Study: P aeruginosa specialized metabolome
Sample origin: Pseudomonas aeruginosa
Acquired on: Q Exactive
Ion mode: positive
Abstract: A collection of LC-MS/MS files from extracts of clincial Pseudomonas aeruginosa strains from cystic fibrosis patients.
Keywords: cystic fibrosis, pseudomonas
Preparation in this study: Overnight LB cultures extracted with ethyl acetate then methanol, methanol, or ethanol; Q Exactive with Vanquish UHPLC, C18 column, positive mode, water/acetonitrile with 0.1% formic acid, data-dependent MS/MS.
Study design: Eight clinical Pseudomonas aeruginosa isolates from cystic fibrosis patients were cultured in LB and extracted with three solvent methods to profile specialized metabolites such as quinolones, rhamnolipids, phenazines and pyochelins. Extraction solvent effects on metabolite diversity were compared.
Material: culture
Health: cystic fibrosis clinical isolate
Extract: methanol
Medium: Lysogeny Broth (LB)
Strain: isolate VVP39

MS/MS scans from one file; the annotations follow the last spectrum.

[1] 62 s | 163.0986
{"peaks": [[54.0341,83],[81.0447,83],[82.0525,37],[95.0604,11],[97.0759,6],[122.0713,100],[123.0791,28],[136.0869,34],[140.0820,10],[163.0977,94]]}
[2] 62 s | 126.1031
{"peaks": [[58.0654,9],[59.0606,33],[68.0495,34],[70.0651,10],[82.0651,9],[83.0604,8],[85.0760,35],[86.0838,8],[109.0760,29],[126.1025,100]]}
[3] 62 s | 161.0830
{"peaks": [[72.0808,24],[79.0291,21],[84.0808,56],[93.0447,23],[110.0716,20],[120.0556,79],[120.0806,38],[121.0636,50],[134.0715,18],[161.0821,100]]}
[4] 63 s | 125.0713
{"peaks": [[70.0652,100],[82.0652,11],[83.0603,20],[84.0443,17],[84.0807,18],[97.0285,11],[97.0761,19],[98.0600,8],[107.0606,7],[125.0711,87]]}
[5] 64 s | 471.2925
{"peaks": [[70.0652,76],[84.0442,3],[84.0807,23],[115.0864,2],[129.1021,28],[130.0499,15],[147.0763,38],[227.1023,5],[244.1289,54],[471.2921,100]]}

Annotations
1 (163.0986): Composition C8H11N4+; not identified further.
2 (126.1031): Fragment formulas: 85.0760 C4H9N2+, 68.0495 C4H6N+, 59.0606 C2H7N2+. Composition C6H12N3+; not identified further.
3 (161.0830): Main product ions: 120.0556 C6H6N3+, 93.0447 C5H5N2+. Composition C8H9N4+; not identified further.
4 (125.0713): Composition C6H9N2O+; not identified further. May be an in-source fragment.
5 (471.2925): Composition C21H39N6O6+; not identified further. Class: Carboxylic acids and derivatives.
